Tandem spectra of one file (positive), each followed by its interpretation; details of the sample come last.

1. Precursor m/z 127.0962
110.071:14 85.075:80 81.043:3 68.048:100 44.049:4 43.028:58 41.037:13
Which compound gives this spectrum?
Likely formula C5H10N4 ([M+H]+, ion C5H11N4+). Likely class: Organonitrogen compounds. Retention time: 3.4 min.
Chance of each structure for C5H10N4 [M+H]+: 2-(3-cyanopropyl)guanidine, N#CCCCN=C(N)N 0.31; CC1CC=NN1C(=N)N (in silico) 0.03; none of these 0.66
Fragment ions: 110.071: C5H8N3+ loss of NH3; 85.075: C4H9N2+ loss of CH2N2; 68.048: C4H6N+ loss of CH5N3; 44.049: C2H6N+ loss of C3H5N3; 41.037: C3H5+ loss of C2H6N4

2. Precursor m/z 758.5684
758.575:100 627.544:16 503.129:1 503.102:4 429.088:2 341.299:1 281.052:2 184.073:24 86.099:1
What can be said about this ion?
[M+H]+ of PC 34:2, C42H80NO8P (rule-based lipid annotation). Retention time: 3.0 min.
Fragment ions: 758.575: precursor; 627.544: C38H76O4P+

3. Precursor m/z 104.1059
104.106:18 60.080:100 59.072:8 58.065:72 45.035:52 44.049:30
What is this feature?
[M]+ of Choline (C5H14NO); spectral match. C[N+](C)(C)CCO. Retention time: 3.9 min.
Fragment ions: 104.106: precursor; 60.080: C3H10N+ protonated trimethylamine; 58.065: C3H8N+ dimethyliminium; 45.035: C2H5O+ loss of C3H9N; 44.049: C2H6N+ loss of C3H8O

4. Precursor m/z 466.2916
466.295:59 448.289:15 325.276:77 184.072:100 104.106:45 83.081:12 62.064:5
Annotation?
Composition C22H45NO7P+; not identified further. Likely class: Glycerophospholipids. Retention time: 3.1 min.
Fragment ions: 466.295: precursor; 325.276: C20H37O3+; 184.072: C5H15NO4P+; 104.106: C5H14NO+

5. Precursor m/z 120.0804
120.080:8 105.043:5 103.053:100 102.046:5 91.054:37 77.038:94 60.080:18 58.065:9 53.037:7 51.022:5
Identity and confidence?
Composition C8H10N+; not identified further. May be an in-source fragment. Retention time: 4.0 min.
Fragment ions: 120.080: precursor; 103.053: C8H7+ loss of NH3; 91.054: C7H7+ loss of CH3N; 77.038: C6H5+ loss of C2H5N; 53.037: C4H5+ loss of C4H5N; 51.022: C4H3+ loss of C4H7N

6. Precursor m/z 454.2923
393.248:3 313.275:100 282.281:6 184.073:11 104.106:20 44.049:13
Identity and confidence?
Composition C21H45NO7P+; not identified further. Likely class: Glycerophospholipids. Retention time: 3.0 min.
Fragment ions: 313.275: C19H37O3+; 104.106: C5H14NO+; 44.049: C2H6N+

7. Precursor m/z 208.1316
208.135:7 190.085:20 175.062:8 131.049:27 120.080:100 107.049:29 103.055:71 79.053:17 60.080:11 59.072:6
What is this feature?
Composition C12H18NO2+; not identified further. Retention time: 3.0 min.
Fragment ions: 131.049: C9H7O+ loss of C3H11NO; 120.080: C8H10N+ loss of C4H8O2; 107.049: C7H7O+; 103.055: C8H7+; 79.053: C6H7+; 60.080: C3H10N+

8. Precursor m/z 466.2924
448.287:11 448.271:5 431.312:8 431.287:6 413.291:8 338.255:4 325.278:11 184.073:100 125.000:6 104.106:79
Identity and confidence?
Composition C22H45NO7P+; not identified further. Retention time: 3.0 min.
Fragment ions: 125.000: C2H6O4P+; 104.106: C5H14NO+

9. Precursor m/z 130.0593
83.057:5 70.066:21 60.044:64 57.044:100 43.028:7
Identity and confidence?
Likely formula C4H7N3O2 ([M+H]+, ion C4H8N3O2+). Retention time: 3.3 min.
Chance of each structure for C4H7N3O2 [M+H]+: 2-amino-4-hydroxy-3-methyl-4H-imidazol-5-one, CN1C(=N)NC(=O)C1O 0.33; 5-hydroxy-2-methyliminoimidazolidin-4-one, CN=C1NC(=O)C(O)N1 0.04; none of these 0.63
Fragment ions: 60.044: C2H6NO+ loss of C2H2N2O; 57.044: C2H5N2+ loss of C2H3NO2

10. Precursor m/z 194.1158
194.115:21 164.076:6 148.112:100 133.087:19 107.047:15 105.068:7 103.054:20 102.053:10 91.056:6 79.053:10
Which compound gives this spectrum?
Likely formula C11H15NO2 ([M+H]+, ion C11H16NO2+). Retention time: 3.3 min.
Chance of each structure for C11H15NO2 [M+H]+: N,N-Dimethyl-phenylalanine, CN(C)C(Cc1ccccc1)C(=O)O 0.34; none of these 0.66
Fragment ions: 194.115: precursor; 148.112: C10H14N+ loss of CH2O2; 105.068: C8H9+ loss of C3H7NO2; 103.054: C8H7+ loss of C3H9NO2; 102.053: C4H8NO2+ loss of C7H8; 91.056: C7H7+; 79.053: C6H7+

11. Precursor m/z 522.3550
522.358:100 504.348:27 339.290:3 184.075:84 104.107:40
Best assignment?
Level 3: LPC 18:1 | C26H52NO7P | [M+H]+. Retention time: 2.9 min.
Fragment ions: 522.358: precursor; 504.348: C26H51NO6P+ loss of H2O; 104.107: C5H14NO+

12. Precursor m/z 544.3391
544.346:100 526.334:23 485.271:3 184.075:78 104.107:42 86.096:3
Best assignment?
C28H50NO7P, seen as [M+H]+: LPC 20:4. Retention time: 2.9 min.
Fragment ions: 104.107: C5H14NO+; 86.096: C5H12N+

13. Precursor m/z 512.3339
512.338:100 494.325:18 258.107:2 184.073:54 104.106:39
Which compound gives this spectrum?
Composition C24H51NO8P+; not identified further. Retention time: 3.2 min.
Fragment ions: 512.338: precursor; 494.325: C24H49NO7P+ loss of H2O; 104.106: C5H14NO+

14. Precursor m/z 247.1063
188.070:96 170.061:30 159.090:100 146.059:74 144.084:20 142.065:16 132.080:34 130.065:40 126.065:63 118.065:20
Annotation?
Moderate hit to N-Acetyltryptophan, OC(=O)C(Cc1c[nH]c2ccccc12)N=C(C)O; C13H14N2O3 as [M+H]+. The formula is firmer than the structure. Retention time: 3.1 min.
Fragment ions: 188.070: C11H10NO2+ loss of C2H5NO; 170.061: C11H8NO+ loss of C2H7NO2; 159.090: C10H11N2+ loss of C3H4O3; 146.059: C9H8NO+; 142.065: C10H8N+; 132.080: C9H10N+; 130.065: C9H8N+; 118.065: C8H8N+

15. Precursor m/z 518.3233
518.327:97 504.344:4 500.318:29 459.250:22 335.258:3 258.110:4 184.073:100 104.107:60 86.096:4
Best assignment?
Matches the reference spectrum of LPC 18:3: C26H48NO7P, ion [M+H]+. Retention time: 2.9 min.
Fragment ions: 518.327: precursor; 335.258: C21H35O3+; 104.107: C5H14NO+

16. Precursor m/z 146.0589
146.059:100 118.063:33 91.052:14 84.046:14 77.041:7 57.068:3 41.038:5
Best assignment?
Composition C9H8NO+; not identified further. Retention time: 3.1 min.
Fragment ions: 146.059: precursor; 118.063: C8H8N+ loss of CO; 41.038: C3H5+

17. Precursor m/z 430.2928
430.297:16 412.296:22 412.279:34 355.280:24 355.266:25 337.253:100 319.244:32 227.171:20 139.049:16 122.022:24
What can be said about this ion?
Composition C26H40NO4+; not identified further. Retention time: 3.0 min.
Fragment ions: 430.297: precursor; 412.279: C26H38NO3+ loss of H2O; 355.266: C24H35O2+ loss of C2H5NO2; 337.253: C24H33O+ loss of C2H7NO3; 319.244: C24H31+; 122.022: C6H4NO2+

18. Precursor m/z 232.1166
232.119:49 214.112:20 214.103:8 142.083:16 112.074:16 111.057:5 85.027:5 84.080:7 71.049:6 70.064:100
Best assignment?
Composition C10H18NO5+; not identified further. Retention time: 3.0 min.
Fragment ions: 232.119: precursor; 112.074: C6H10NO+; 85.027: C4H5O2+; 84.080: C5H10N+; 71.049: C4H7O+; 70.064: C4H8N+

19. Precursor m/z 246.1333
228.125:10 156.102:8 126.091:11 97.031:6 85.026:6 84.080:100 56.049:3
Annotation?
Composition C11H20NO5+; not identified further. Retention time: 3.0 min.
Fragment ions: 228.125: C11H18NO4+ loss of H2O; 156.102: C8H14NO2+ loss of C3H6O3; 126.091: C7H12NO+; 84.080: C5H10N+

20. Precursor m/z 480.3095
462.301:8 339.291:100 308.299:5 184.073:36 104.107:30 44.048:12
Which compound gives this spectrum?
Composition C23H47NO7P+; not identified further. May be an in-source fragment. Retention time: 3.0 min.
Fragment ions: 462.301: C23H45NO6P+ loss of H2O; 339.291: C21H39O3+; 104.107: C5H14NO+; 44.048: C2H6N+

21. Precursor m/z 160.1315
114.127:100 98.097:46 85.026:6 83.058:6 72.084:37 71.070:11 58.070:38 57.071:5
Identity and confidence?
Composition C8H18NO2+; not identified further. Likely class: Carboxylic acids and derivatives. Retention time: 3.3 min.
Fragment ions: 114.127: C7H16N+ loss of CH2O2; 98.097: C6H12N+ loss of C2H6O2; 85.026: C4H5O2+ loss of C4H13N; 57.071: C4H9+

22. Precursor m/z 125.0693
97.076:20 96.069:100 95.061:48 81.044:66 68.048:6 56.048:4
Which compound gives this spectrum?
Likely formula C6H8N2O ([M+H]+, ion C6H9N2O+). Likely class: Azoles. Retention time: 3.0 min.
Chance of each structure for C6H8N2O [M+H]+: 2-(3-methylimidazol-4-yl)acetaldehyde, Cn1cncc1CC=O 0.20; Cn1cnc(CC=O)c1 0.19; 4-methylpyrazine-1-carbaldehyde, CN1C=CN(C=O)C=C1 0.03; none of these 0.58
Fragment ions: 97.076: C5H9N2+ loss of CO; 95.061: C5H7N2+ loss of CH2O; 81.044: C4H5N2+ loss of C2H4O; 68.048: C4H6N+ loss of C2H3NO; 56.048: C3H6N+ loss of C3H3NO

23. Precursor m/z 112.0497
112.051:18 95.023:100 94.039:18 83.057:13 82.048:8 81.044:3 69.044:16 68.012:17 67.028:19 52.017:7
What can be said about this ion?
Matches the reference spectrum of Cytosine. Formula C4H5N3O, ion [M+H]+, structure Nc1ccnc(=O)[nH]1. Retention time: 3.1 min.
Fragment ions: 112.051: precursor; 95.023: C4H3N2O+ loss of NH3; 94.039: C4H4N3+ loss of H2O; 69.044: C3H5N2+ loss of HNCO; 68.012: C3H2NO+ loss of CH4N2; 67.028: C3H3N2+ loss of CH3NO; 52.017: C3H2N+ loss of CH4N2O

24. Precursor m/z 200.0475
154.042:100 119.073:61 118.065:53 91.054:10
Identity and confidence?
Fenclonine, C9H10ClNO2, [M+H]+, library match (level 2). SMILES c1cc(Cl)ccc1CC(N)C(=O)O. Retention time: 3.7 min.
Fragment ions: 154.042: C8H9ClN+ loss of CH2O2; 118.065: C8H8N+ loss of CH3ClO2; 91.054: C7H7+ benzyl/tropylium

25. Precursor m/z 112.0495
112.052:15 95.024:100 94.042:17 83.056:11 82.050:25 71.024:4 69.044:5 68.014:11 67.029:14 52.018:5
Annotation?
Cytosine, C4H5N3O, [M+H]+, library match (level 2). SMILES Nc1ccnc(=O)[nH]1. Retention time: 3.1 min.
Fragment ions: 95.024: C4H3N2O+ loss of NH3; 71.024: C2H3N2O+ loss of C2H3N; 69.044: C3H5N2+ loss of HNCO; 68.014: C3H2NO+ loss of CH4N2; 67.029: C3H3N2+ loss of CH3NO; 52.018: C3H2N+ loss of CH4N2O

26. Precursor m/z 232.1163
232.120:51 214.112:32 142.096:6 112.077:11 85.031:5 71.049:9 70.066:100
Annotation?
Composition C10H18NO5+; not identified further. Retention time: 3.0 min.
Fragment ions: 71.049: C4H7O+; 70.066: C4H8N+

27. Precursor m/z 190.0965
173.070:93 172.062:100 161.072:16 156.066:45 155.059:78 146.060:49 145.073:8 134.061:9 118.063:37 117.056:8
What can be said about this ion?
Likely formula C10H11N3O ([M+H]+, ion C10H12N3O+). Retention time: 3.7 min.
Fragment ions: 173.070: C10H9N2O+ loss of NH3; 161.072: C9H9N2O+ loss of CH3N; 155.059: C10H7N2+ loss of H2O + NH3; 146.060: C9H8NO+ loss of CH4N2; 134.061: C8H8NO+ loss of C2H4N2; 118.063: C8H8N+ loss of C2H4N2O

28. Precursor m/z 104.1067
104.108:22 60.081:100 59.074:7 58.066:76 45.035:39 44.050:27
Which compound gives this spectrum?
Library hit: Choline; C5H14NO; [M]+; C[N+](C)(C)CCO. Retention time: 4.0 min.
Fragment ions: 104.108: precursor; 60.081: C3H10N+ protonated trimethylamine; 58.066: C3H8N+ dimethyliminium; 44.050: C2H6N+ loss of C3H8O

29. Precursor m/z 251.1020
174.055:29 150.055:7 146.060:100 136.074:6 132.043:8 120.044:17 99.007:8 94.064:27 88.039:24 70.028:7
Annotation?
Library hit: OC(=O)C(CC(=O)c1ccccc1N)NC(C)=O; C12H14N2O4; [M+H]+. Retention time: 3.3 min.
Fragment ions: 174.055: C10H8NO2+ loss of C2H7NO2; 150.055: C8H8NO2+; 146.060: C9H8NO+; 136.074: C8H10NO+ from *CC(=O)c1ccccc1N; 132.043: C8H6NO+; 120.044: C7H6NO+ from *C(=O)c1ccccc1N; 99.007: C4H3O3+; 94.064: C6H8N+ from *c1ccccc1N; 88.039: C3H6NO2+; 70.028: C3H4NO+

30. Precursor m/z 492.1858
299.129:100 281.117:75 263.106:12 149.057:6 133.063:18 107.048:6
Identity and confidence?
Composition C24H30NO10+; not identified further. Retention time: 3.2 min.
Fragment ions: 281.117: C18H17O3+; 263.106: C18H15O2+; 149.057: C9H9O2+; 133.063: C9H9O+; 107.048: C7H7O+

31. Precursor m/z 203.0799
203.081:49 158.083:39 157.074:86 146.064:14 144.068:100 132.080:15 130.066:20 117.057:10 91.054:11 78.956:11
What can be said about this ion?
Ion C11H11N2O2+; neutral C11H10N2O2, RDBE 8; structure open. Retention time: 3.3 min.
Fragment ions: 203.081: precursor; 157.074: C10H9N2+ loss of CH2O2; 132.080: C9H10N+ loss of C2HNO2; 130.066: C9H8N+ loss of C2H3NO2; 91.054: C7H7+

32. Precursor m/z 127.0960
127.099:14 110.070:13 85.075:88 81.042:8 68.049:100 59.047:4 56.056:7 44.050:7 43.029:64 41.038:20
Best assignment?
Likely formula C5H10N4 ([M+H]+, ion C5H11N4+). Retention time: 3.4 min.
Chance of each structure for C5H10N4 [M+H]+: 2-(3-cyanopropyl)guanidine, N#CCCCN=C(N)N 0.31; CC1CC=NN1C(=N)N (in silico) 0.03; none of these 0.66
Fragment ions: 110.070: C5H8N3+ loss of NH3; 85.075: C4H9N2+ loss of CH2N2; 68.049: C4H6N+ loss of CH5N3; 44.050: C2H6N+ loss of C3H5N3; 41.038: C3H5+ loss of C2H6N4

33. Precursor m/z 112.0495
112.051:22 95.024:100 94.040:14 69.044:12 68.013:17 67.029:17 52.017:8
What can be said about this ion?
[M+H]+, C4H5N3O, Nc1ccnc(=O)[nH]1, Cytosine [level 2]. Retention time: 3.3 min.
Fragment ions: 112.051: precursor; 95.024: C4H3N2O+ loss of NH3; 94.040: C4H4N3+ loss of H2O; 69.044: C3H5N2+ loss of HNCO; 68.013: C3H2NO+ loss of CH4N2; 67.029: C3H3N2+ loss of CH3NO; 52.017: C3H2N+ loss of CH4N2O

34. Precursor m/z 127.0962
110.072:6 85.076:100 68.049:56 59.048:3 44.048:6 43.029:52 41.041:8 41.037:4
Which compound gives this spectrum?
Likely formula C5H10N4 ([M+H]+, ion C5H11N4+). Likely class: Organonitrogen compounds. Retention time: 4.0 min.
Chance of each structure for C5H10N4 [M+H]+: 2-(3-cyanopropyl)guanidine, N#CCCCN=C(N)N 0.38; CC1CC=NN1C(=N)N (in silico) 0.03; none of these 0.59
Fragment ions: 110.072: C5H8N3+ loss of NH3; 85.076: C4H9N2+ loss of CH2N2; 68.049: C4H6N+ loss of CH5N3; 44.048: C2H6N+ loss of C3H5N3

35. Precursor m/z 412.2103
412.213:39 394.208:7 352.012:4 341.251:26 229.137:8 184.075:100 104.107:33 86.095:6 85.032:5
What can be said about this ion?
Likely formula C17H34NO8P ([M+H]+, ion C17H35NO8P+). Retention time: 3.7 min.
Fragment ions: 104.107: C5H14NO+; 86.095: C5H12N+

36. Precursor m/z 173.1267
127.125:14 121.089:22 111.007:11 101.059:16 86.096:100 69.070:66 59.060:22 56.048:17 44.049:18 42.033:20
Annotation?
Likely formula C8H16N2O2 ([M+H]+, ion C8H17N2O2+). Retention time: 3.9 min.
Chance of each structure for C8H16N2O2 [M+H]+: CC(N)=NC(CC(C)C)C(=O)O (in silico) 0.15; none of these 0.85
Fragment ions: 101.059: C5H9O2+ loss of C3H8N2; 86.096: C5H12N+ loss of C3H5NO2; 69.070: C5H9+; 59.060: C2H7N2+; 56.048: C3H6N+; 44.049: C2H6N+; 42.033: C2H4N+

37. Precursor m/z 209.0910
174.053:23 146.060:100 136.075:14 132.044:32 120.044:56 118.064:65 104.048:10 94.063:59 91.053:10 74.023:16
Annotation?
Kynurenine, C10H12N2O3, [M+H]+, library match (level 2). SMILES Nc1ccccc1C(=O)CC(N)C(=O)O. Retention time: 4.0 min.
Fragment ions: 174.053: C10H8NO2+ loss of H2O + NH3; 146.060: C9H8NO+ loss of CH5NO2; 136.075: C8H10NO+ from *CC(=O)c1ccccc1N; 132.044: C8H6NO+ loss of C2H7NO2; 120.044: C7H6NO+ from *C(=O)c1ccccc1N; 118.064: C8H8N+ loss of C2H5NO3; 104.048: C7H6N+; 94.063: C6H8N+ from *c1ccccc1N; 91.053: C7H7+; 74.023: C2H4NO2+

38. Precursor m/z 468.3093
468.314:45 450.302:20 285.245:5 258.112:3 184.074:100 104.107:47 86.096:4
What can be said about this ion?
C22H46NO7P, seen as [M+H]+: LPC 14:0. Retention time: 3.0 min.
Fragment ions: 258.112: C8H21NO6P+; 104.107: C5H14NO+; 86.096: C5H12N+

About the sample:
Study design: Metabolites in vinegar were profiled by UPLC-QTOF-MS.
Preparation in this study: UPLC-QTOF-MS of vinegar, positive mode.
Method: positive mode UPLC-QTOF
Run type: pooled QC
Title: Analysis of metabolites in vinegar using UPLC-Qtof-MS
